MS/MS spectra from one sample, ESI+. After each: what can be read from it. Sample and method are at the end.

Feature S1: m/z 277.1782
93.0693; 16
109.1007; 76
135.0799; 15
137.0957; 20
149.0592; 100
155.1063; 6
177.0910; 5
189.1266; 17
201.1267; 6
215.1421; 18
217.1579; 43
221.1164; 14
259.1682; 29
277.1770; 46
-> The ion is C17H25O3+. Confidence 1.00. It comes off at 8.7 min.
Peak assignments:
  93.0693 = C7H9+
  109.1007 = C8H13+
  135.0799 = C9H11O+
  137.0957 = C9H13O+
  149.0592 = C9H9O2+
  155.1063 = C9H15O2+
  177.0910 = C11H13O2+
  189.1266 = C13H17O+ loss of C4H8O2
  201.1267 = C14H17O+ loss of C3H8O2
  215.1421 = C15H19O+ loss of C2H6O2
  217.1579 = C15H21O+ loss of C2H4O2
  221.1164 = C13H17O3+ loss of C4H8
  259.1682 = C17H23O2+ loss of H2O
  277.1770 = C17H25O3+ precursor

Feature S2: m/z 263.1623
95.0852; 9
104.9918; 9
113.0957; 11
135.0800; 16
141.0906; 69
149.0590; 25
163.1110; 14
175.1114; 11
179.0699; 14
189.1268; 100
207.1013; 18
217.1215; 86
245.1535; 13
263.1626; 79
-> Ion C16H23O3+, likely [M+H]+ of C16H22O3; structure open. Confidence 0.89. It comes off at 9.2 min.
Peak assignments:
  95.0852 = C7H11+
  113.0957 = C7H13O+
  135.0800 = C9H11O+
  141.0906 = C8H13O2+
  149.0590 = C9H9O2+
  163.1110 = C11H15O+
  175.1114 = C12H15O+ loss of C4H8O2
  179.0699 = C10H11O3+ loss of C6H12
  189.1268 = C13H17O+ loss of C3H6O2
  207.1013 = C12H15O3+ loss of C4H8
  217.1215 = C14H17O2+ loss of C2H6O
  245.1535 = C16H21O2+ loss of H2O
  263.1626 = C16H23O3+ precursor

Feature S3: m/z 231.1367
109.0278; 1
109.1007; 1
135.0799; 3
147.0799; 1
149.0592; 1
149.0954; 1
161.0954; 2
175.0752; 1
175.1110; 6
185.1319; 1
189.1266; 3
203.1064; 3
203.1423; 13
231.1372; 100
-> The ion is C15H19O2+. Confidence 1.00. It comes off at 9.2 min.
Peak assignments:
  109.0278 = C6H5O2+
  109.1007 = C8H13+
  135.0799 = C9H11O+ loss of C6H8O
  147.0799 = C10H11O+ loss of C5H8O
  149.0592 = C9H9O2+ loss of C6H10
  149.0954 = C10H13O+ loss of C5H6O
  161.0954 = C11H13O+ loss of C4H6O
  175.0752 = C11H11O2+ loss of C4H8
  175.1110 = C12H15O+ loss of C3H4O
  185.1319 = C14H17+ loss of CH2O2
  189.1266 = C13H17O+ loss of C2H2O
  203.1064 = C13H15O2+ loss of C2H4
  203.1423 = C14H19O+ loss of CO
  231.1372 = C15H19O2+ precursor

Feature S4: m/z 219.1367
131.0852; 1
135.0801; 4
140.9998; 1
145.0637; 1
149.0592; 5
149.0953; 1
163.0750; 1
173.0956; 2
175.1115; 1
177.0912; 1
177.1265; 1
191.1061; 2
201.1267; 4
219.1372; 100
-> The ion is C14H19O2+. Confidence 1.00. It comes off at 9.5 min.
Peak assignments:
  131.0852 = C10H11+ loss of C4H8O2
  135.0801 = C9H11O+ loss of C5H8O
  145.0637 = C10H9O+ loss of C4H10O
  149.0592 = C9H9O2+ loss of C5H10
  149.0953 = C10H13O+ loss of C4H6O
  163.0750 = C10H11O2+ loss of C4H8
  173.0956 = C12H13O+ loss of C2H6O
  175.1115 = C12H15O+ loss of C2H4O
  177.0912 = C11H13O2+ loss of C3H6
  177.1265 = C12H17O+ loss of C2H2O
  191.1061 = C12H15O2+ loss of C2H4
  201.1267 = C14H17O+ loss of H2O
  219.1372 = C14H19O2+ precursor

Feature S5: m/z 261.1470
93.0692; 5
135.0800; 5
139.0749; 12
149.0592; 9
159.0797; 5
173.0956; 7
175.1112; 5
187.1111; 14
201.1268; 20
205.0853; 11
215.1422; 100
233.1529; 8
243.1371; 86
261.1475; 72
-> Level 3: related to the [M+H-H2O]+ ion of parthenolide, C=C1C(=O)OC2C1CCC(C)=CCCC1(C)OC21, with +CH2O (+30.0106 Da). That gives C16H21O3+. The formula is firmer than the structure. It comes off at 9.7 min.
Peak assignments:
  93.0692 = C7H9+
  135.0800 = C9H11O+
  149.0592 = C9H9O2+
  159.0797 = C11H11O+
  173.0956 = C12H13O+ loss of C4H8O2
  175.1112 = C12H15O+ loss of C4H6O2
  187.1111 = C13H15O+ loss of C3H6O2
  201.1268 = C14H17O+ loss of C2H4O2
  205.0853 = C12H13O3+ loss of C4H8
  215.1422 = C15H19O+ loss of CH2O2
  233.1529 = C15H21O2+ loss of CO
  243.1371 = C16H19O2+ loss of H2O
  261.1475 = C16H21O3+ precursor

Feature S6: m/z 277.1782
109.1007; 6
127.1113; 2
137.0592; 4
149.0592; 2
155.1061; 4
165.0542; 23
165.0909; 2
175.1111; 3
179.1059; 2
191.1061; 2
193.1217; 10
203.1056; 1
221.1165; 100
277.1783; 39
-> The ion is C17H25O3+. Confidence 1.00. It comes off at 10.3 min.
Peak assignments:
  109.1007 = C8H13+
  165.0542 = C9H9O3+
  193.1217 = C12H17O2+ loss of C5H8O
  221.1165 = C13H17O3+ loss of C4H8
  277.1783 = C17H25O3+ precursor

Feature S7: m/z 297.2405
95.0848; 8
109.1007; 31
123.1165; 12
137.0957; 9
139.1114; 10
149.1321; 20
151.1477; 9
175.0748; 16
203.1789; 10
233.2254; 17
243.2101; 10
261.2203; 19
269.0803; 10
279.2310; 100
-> Ion C18H33O3+, likely [M+H]+ of C18H32O3; structure open. Confidence 0.77. It comes off at 10.4 min.
Peak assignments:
  95.0848 = C7H11+
  109.1007 = C8H13+
  123.1165 = C9H15+
  137.0957 = C9H13O+
  139.1114 = C9H15O+
  149.1321 = C11H17+
  151.1477 = C11H19+
  203.1789 = C15H23+ loss of C3H10O3
  233.2254 = C17H29+ loss of CH2O2 + H2O
  243.2101 = C18H27+ loss of 3 H2O
  261.2203 = C18H29O+ loss of 2 H2O
  279.2310 = C18H31O2+ loss of H2O

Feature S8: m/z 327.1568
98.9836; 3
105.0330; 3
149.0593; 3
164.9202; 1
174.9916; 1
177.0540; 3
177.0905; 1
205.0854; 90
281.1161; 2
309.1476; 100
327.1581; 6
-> The ion is C20H23O4+. Likely class: Organooxygen compounds. Confidence 1.00. It comes off at 10.9 min.
Peak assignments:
  205.0854 = C12H13O3+
  309.1476 = C20H21O3+ loss of H2O
  327.1581 = C20H23O4+ precursor

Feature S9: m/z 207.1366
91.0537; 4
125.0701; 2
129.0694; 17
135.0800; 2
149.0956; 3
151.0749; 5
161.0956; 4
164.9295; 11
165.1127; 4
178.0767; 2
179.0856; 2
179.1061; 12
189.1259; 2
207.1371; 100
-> The ion is C13H19O2+. Confidence 0.99. It comes off at 11.8 min.
Peak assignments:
  91.0537 = C7H7+
  129.0694 = C10H9+ loss of C3H10O2
  135.0800 = C9H11O+ loss of C4H8O
  149.0956 = C10H13O+ loss of C3H6O
  151.0749 = C9H11O2+ loss of C4H8
  161.0956 = C11H13O+ loss of C2H6O
  179.1061 = C11H15O2+ loss of C2H4
  189.1259 = C13H17O+ loss of H2O
  207.1371 = C13H19O2+ precursor

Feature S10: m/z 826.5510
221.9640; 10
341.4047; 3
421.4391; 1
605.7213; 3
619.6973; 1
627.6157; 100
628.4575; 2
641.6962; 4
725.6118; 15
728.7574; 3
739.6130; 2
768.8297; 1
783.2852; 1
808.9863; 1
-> The ion is C43H82NNaO10P+. This ion alone may not settle the call. Confidence 0.95. It comes off at 11.8 min.

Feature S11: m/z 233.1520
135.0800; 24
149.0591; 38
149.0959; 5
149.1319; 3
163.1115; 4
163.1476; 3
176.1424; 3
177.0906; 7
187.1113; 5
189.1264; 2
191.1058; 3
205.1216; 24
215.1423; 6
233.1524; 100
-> The ion is C15H21O2+. Confidence 1.00. It comes off at 12.7 min.
Peak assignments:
  135.0800 = C9H11O+ loss of C6H10O
  149.0591 = C9H9O2+ loss of C6H12
  149.0959 = C10H13O+ loss of C5H8O
  149.1319 = C11H17+ loss of C4H4O2
  163.1115 = C11H15O+ loss of C4H6O
  163.1476 = C12H19+ loss of C3H2O2
  177.0906 = C11H13O2+ loss of C4H8
  187.1113 = C13H15O+ loss of C2H6O
  189.1264 = C13H17O+ loss of C2H4O
  191.1058 = C12H15O2+ loss of C3H6
  205.1216 = C13H17O2+ loss of C2H4
  215.1423 = C15H19O+ loss of H2O
  233.1524 = C15H21O2+ precursor

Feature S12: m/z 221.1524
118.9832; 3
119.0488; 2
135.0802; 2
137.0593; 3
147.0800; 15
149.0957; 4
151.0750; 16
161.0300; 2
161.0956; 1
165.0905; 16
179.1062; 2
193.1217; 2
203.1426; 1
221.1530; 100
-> The ion is C14H21O2+. Likely class: Organooxygen compounds. Confidence 1.00. It comes off at 12.9 min.
Peak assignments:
  119.0488 = C8H7O+
  135.0802 = C9H11O+ loss of C5H10O
  137.0593 = C8H9O2+ loss of C6H12
  147.0800 = C10H11O+ loss of C4H10O
  149.0957 = C10H13O+ loss of C4H8O
  151.0750 = C9H11O2+ loss of C5H10
  161.0956 = C11H13O+ loss of C3H8O
  165.0905 = C10H13O2+ loss of C4H8
  179.1062 = C11H15O2+ loss of C3H6
  193.1217 = C12H17O2+ loss of C2H4
  203.1426 = C14H19O+ loss of H2O
  221.1530 = C14H21O2+ precursor

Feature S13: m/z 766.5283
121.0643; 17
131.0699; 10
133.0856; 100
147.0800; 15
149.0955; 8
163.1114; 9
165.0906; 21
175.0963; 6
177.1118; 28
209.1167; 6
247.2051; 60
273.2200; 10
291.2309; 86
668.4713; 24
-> The ion is C39H76NO13+. Likely class: Phenol ethers. Confidence 0.97. It comes off at 14.5 min.
Peak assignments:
  121.0643 = C8H9O+
  131.0699 = C6H11O3+
  133.0856 = C6H13O3+
  147.0800 = C10H11O+
  149.0955 = C10H13O+
  163.1114 = C11H15O+
  165.0906 = C10H13O2+
  175.0963 = C8H15O4+
  177.1118 = C8H17O4+
  209.1167 = C12H17O3+
  247.2051 = C17H27O+
  273.2200 = C19H29O+
  291.2309 = C19H31O2+
  668.4713 = C37H66NO9+ loss of C2H10O4

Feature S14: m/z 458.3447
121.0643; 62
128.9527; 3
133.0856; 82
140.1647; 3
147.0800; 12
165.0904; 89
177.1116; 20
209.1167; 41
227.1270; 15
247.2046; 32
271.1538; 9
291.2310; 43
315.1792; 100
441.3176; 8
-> Ion C25H48NO6+, likely [M+NH4]+ of C25H44O6; structure open. Likely class: Benzene and substituted derivatives. Confidence 1.00. It comes off at 16.9 min.
Peak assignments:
  121.0643 = C8H9O+
  147.0800 = C10H11O+
  165.0904 = C10H13O2+
  209.1167 = C12H17O3+
  227.1270 = C12H19O4+
  247.2046 = C17H27O+
  271.1538 = C14H23O5+
  315.1792 = C16H27O6+
Candidates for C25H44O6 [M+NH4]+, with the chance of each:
  0.43 CCCCCCC(C)(C)c1ccc(OCCOCCOCCOCCOCCO)cc1
  0.11 CCCCCCCCCc1ccc(OCCOCCOCCOCCOCCO)cc1
  0.04 CCCCCC(C)(CC)c1ccc(OCCOCCOCCOCCOCCO)cc1
  0.04 CCC(C)CCC(CC)c1ccc(OCCOCCOCCOCCOCCO)cc1
  0.38 something else

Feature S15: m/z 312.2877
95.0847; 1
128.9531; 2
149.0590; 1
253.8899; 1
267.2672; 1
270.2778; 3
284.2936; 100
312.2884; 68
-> Ion C19H38NO2+, likely [M+H]+ of C19H37NO2; structure open. Confidence 0.73. It comes off at 17.4 min.
Peak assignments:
  284.2936 = C18H38NO+ loss of CO
  312.2884 = C19H38NO2+ precursor
Candidates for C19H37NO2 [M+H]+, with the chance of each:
  0.22 N-formyloctadecanamide, CCCCCCCCCCCCCCCCCC(=O)NC=O
  0.78 something else

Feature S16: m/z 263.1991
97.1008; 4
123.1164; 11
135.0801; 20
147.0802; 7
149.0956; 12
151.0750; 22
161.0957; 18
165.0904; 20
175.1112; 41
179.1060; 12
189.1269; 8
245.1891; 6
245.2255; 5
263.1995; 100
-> The ion is C17H27O2+. Confidence 0.99. It comes off at 19.5 min.
Peak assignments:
  97.1008 = C7H13+
  123.1164 = C9H15+
  135.0801 = C9H11O+
  147.0802 = C10H11O+
  149.0956 = C10H13O+
  151.0750 = C9H11O2+
  161.0957 = C11H13O+
  165.0904 = C10H13O2+ loss of C7H14
  175.1112 = C12H15O+ loss of C5H12O
  179.1060 = C11H15O2+ loss of C6H12
  189.1269 = C13H17O+ loss of C4H10O
  245.1891 = C17H25O+ loss of H2O
  263.1995 = C17H27O2+ precursor

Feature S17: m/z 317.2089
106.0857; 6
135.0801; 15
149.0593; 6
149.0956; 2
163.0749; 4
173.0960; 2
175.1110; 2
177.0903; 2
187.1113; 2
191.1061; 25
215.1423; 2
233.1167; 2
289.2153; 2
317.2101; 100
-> The ion is C20H29O3+. Confidence 0.99. It comes off at 20.2 min.
Peak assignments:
  135.0801 = C9H11O+
  149.0593 = C9H9O2+
  149.0956 = C10H13O+
  163.0749 = C10H11O2+
  173.0960 = C12H13O+
  175.1110 = C12H15O+
  177.0903 = C11H13O2+
  187.1113 = C13H15O+
  191.1061 = C12H15O2+
  215.1423 = C15H19O+
  233.1167 = C14H17O3+ loss of C6H12
  289.2153 = C19H29O2+ loss of CO
  317.2101 = C20H29O3+ precursor

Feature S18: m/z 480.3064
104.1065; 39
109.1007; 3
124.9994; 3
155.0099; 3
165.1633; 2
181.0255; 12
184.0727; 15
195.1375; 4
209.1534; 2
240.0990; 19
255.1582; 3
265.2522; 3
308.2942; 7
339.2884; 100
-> The ion is C23H47NO7P+. Likely class: Glycerophospholipids. Confidence 1.00. It comes off at 20.4 min.
Peak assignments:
  104.1065 = C5H14NO+
  181.0255 = C5H10O5P+
  184.0727 = C5H15NO4P+
  240.0990 = C8H19NO5P+
  308.2942 = C20H38NO+
  339.2884 = C21H39O3+

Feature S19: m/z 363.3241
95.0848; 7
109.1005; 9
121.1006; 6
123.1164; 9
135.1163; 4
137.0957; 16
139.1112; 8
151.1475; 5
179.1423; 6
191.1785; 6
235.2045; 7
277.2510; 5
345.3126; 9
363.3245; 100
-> Tentative composition C24H43O2+. Confidence 0.81. It comes off at 20.8 min.
Peak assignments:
  95.0848 = C7H11+
  109.1005 = C8H13+
  121.1006 = C9H13+
  123.1164 = C9H15+
  135.1163 = C10H15+
  137.0957 = C9H13O+
  139.1112 = C9H15O+
  151.1475 = C11H19+
  179.1423 = C12H19O+
  191.1785 = C14H23+
  235.2045 = C16H27O+
  277.2510 = C19H33O+ loss of C5H10O
  345.3126 = C24H41O+ loss of H2O
  363.3245 = C24H43O2+ precursor

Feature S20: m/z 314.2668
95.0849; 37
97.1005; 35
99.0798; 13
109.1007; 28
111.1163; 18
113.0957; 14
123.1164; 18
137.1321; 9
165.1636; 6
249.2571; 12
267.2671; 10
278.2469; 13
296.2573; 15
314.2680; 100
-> Ion C18H36NO3+, likely [M+H]+ of C18H35NO3; structure open. Confidence 0.82. It comes off at 22.6 min.
Peak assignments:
  95.0849 = C7H11+
  97.1005 = C7H13+
  99.0798 = C6H11O+
  109.1007 = C8H13+
  111.1163 = C8H15+
  113.0957 = C7H13O+
  123.1164 = C9H15+
  137.1321 = C10H17+
  165.1636 = C12H21+
  278.2469 = C18H32NO+ loss of 2 H2O
  296.2573 = C18H34NO2+ loss of H2O
  314.2680 = C18H36NO3+ precursor

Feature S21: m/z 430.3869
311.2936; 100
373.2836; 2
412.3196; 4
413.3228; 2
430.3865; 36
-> The ion is C25H52NO4+. Confidence 0.99. It comes off at 24.6 min.
Peak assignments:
  311.2936 = C20H39O2+
  430.3865 = C25H52NO4+ precursor
Candidates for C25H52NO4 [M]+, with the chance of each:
  0.19 bis(2-hydroxyethyl)-methyl-(2-octadecanoyloxyethyl)azanium, CCCCCCCCCCCCCCCCCC(=O)OCC[N+](C)(CCO)CCO
  0.81 something else

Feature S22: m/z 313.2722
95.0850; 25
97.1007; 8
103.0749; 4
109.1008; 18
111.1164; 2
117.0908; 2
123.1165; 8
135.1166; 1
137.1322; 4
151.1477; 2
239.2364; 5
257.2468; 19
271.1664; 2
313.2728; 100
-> The ion is C19H37O3+. Likely class: Glycerolipids. Confidence 1.00. It comes off at 24.8 min.
Peak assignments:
  95.0850 = C7H11+
  97.1007 = C7H13+
  103.0749 = C5H11O2+
  109.1008 = C8H13+
  111.1164 = C8H15+
  117.0908 = C6H13O2+
  123.1165 = C9H15+
  135.1166 = C10H15+
  137.1322 = C10H17+
  151.1477 = C11H19+
  239.2364 = C16H31O+ loss of C3H6O2
  257.2468 = C16H33O2+ loss of C3H4O
  313.2728 = C19H37O3+ precursor

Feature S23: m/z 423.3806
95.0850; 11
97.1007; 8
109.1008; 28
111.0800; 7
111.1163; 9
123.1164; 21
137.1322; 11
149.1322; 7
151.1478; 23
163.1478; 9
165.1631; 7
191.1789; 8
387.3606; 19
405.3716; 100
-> The ion is C27H51O3+. Confidence 0.93. It comes off at 25.2 min.
Peak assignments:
  95.0850 = C7H11+
  97.1007 = C7H13+
  109.1008 = C8H13+
  111.0800 = C7H11O+
  111.1163 = C8H15+
  123.1164 = C9H15+
  137.1322 = C10H17+
  149.1322 = C11H17+
  151.1478 = C11H19+
  163.1478 = C12H19+
  165.1631 = C12H21+
  191.1789 = C14H23+
  387.3606 = C27H47O+ loss of 2 H2O
  405.3716 = C27H49O2+ loss of H2O

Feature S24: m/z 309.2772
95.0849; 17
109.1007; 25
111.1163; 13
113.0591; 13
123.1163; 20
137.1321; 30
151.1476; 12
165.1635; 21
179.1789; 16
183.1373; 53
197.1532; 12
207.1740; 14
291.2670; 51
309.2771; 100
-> The ion is C20H37O2+. Confidence 1.00. It comes off at 26.1 min.
Peak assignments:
  95.0849 = C7H11+
  109.1007 = C8H13+
  111.1163 = C8H15+
  113.0591 = C6H9O2+
  123.1163 = C9H15+
  137.1321 = C10H17+
  151.1476 = C11H19+
  165.1635 = C12H21+
  179.1789 = C13H23+
  183.1373 = C11H19O2+
  197.1532 = C12H21O2+
  207.1740 = C14H23O+
  291.2670 = C20H35O+ loss of H2O
  309.2771 = C20H37O2+ precursor

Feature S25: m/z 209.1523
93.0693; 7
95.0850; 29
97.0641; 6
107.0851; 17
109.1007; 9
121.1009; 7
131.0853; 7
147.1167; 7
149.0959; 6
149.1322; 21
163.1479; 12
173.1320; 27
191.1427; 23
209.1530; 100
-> The ion is C13H21O2+. Confidence 1.00. It comes off at 26.5 min.
Peak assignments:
  93.0693 = C7H9+
  95.0850 = C7H11+
  97.0641 = C6H9O+
  107.0851 = C8H11+
  109.1007 = C8H13+
  121.1009 = C9H13+ loss of C4H8O2
  131.0853 = C10H11+ loss of C3H10O2
  147.1167 = C11H15+ loss of C2H6O2
  149.0959 = C10H13O+ loss of C3H8O
  149.1322 = C11H17+ loss of C2H4O2
  163.1479 = C12H19+ loss of CH2O2
  173.1320 = C13H17+ loss of 2 H2O
  191.1427 = C13H19O+ loss of H2O
  209.1530 = C13H21O2+ precursor

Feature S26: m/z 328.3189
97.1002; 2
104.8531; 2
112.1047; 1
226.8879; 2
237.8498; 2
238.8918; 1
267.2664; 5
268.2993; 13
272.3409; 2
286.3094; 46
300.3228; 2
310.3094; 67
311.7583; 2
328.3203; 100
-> Ion C20H42NO2+, likely [M+H]+ of C20H41NO2; structure open. Confidence 0.89. It comes off at 26.5 min.
Peak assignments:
  267.2664 = C18H35O+ loss of C2H7NO
  268.2993 = C18H38N+ loss of C2H4O2
  286.3094 = C18H40NO+ loss of C2H2O
  310.3094 = C20H40NO+ loss of H2O
  328.3203 = C20H42NO2+ precursor

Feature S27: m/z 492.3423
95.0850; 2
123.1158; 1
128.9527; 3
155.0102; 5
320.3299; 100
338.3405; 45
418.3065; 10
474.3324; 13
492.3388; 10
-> [M+H]+ of LPE O-20:2, C25H50NO6P. Confidence 0.91. It comes off at 27.4 min.
Peak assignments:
  155.0102 = C3H8O5P+
  320.3299 = C22H42N+
  338.3405 = C22H44NO+
  418.3065 = C22H45NO4P+ loss of C3H6O2
  474.3324 = C25H49NO5P+ loss of H2O
  492.3388 = C25H51NO6P+ precursor

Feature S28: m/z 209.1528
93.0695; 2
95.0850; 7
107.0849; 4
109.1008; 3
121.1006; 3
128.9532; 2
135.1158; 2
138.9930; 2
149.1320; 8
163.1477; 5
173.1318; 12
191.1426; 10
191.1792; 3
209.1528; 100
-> Ion C13H21O2+, likely [M+H]+ of C13H20O2; structure open. Confidence 0.71. It comes off at 28.4 min.
Peak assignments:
  93.0695 = C7H9+
  95.0850 = C7H11+
  107.0849 = C8H11+
  109.1008 = C8H13+
  121.1006 = C9H13+ loss of C4H8O2
  135.1158 = C10H15+ loss of C3H6O2
  149.1320 = C11H17+ loss of C2H4O2
  163.1477 = C12H19+ loss of CH2O2
  173.1318 = C13H17+ loss of 2 H2O
  191.1426 = C13H19O+ loss of H2O
  209.1528 = C13H21O2+ precursor

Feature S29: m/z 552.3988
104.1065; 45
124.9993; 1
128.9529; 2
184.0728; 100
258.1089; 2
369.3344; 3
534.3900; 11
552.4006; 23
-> Lipid: LPC 20:0 (C28H58NO7P, [M+H]+). It comes off at 29.0 min.
Peak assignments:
  104.1065 = C5H14NO+
  184.0728 = C5H15NO4P+
  534.3900 = C28H57NO6P+ loss of H2O
  552.4006 = C28H59NO7P+ precursor

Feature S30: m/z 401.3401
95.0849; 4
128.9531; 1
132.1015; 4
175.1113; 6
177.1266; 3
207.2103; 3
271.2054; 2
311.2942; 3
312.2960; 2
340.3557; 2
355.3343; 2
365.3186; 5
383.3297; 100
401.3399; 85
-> The ion is C27H45O2+. Likely class: Steroids and steroid derivatives. Confidence 1.00. It comes off at 29.2 min.
Peak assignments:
  175.1113 = C12H15O+
  365.3186 = C27H41+ loss of 2 H2O
  383.3297 = C27H43O+ loss of H2O
  401.3399 = C27H45O2+ precursor

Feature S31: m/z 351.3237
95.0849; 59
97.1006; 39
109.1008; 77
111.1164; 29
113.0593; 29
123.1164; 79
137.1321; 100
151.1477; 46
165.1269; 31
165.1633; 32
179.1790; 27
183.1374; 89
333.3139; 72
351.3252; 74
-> The ion is C23H43O2+. Confidence 0.98. It comes off at 34.0 min.
Peak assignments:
  95.0849 = C7H11+
  97.1006 = C7H13+
  109.1008 = C8H13+
  111.1164 = C8H15+
  113.0593 = C6H9O2+
  123.1164 = C9H15+
  137.1321 = C10H17+
  151.1477 = C11H19+
  165.1269 = C11H17O+
  165.1633 = C12H21+
  179.1790 = C13H23+
  183.1374 = C11H19O2+
  333.3139 = C23H41O+ loss of H2O
  351.3252 = C23H43O2+ precursor

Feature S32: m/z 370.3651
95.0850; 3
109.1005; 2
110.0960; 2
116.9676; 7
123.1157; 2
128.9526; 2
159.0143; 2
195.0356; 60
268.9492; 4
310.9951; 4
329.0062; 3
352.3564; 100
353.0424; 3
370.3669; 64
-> Ion C23H48NO2+, likely [M+H]+ of C23H47NO2; structure open. Confidence 0.96. It comes off at 36.1 min.
Peak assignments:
  352.3564 = C23H46NO+ loss of H2O
  370.3669 = C23H48NO2+ precursor

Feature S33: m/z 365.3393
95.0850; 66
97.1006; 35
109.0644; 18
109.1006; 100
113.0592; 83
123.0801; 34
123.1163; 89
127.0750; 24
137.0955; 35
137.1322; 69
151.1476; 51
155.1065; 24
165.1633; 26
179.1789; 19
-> The ion is C24H45O2+. Confidence 0.96. It comes off at 37.4 min.
Peak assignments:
  95.0850 = C7H11+
  97.1006 = C7H13+
  109.0644 = C7H9O+
  109.1006 = C8H13+
  113.0592 = C6H9O2+
  123.0801 = C8H11O+
  123.1163 = C9H15+
  127.0750 = C7H11O2+
  137.0955 = C9H13O+
  137.1322 = C10H17+
  151.1476 = C11H19+
  155.1065 = C9H15O2+
  165.1633 = C12H21+
  179.1789 = C13H23+

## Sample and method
Organism: Homo sapiens
Mass spectrometer: LTQ Orbitrap Velos
Sample: time: 0 hours; treatment: MERS-CoV delta16 mutant infection; method: lipidomics, positive mode; material: Calu-3 2B4 cells
Study: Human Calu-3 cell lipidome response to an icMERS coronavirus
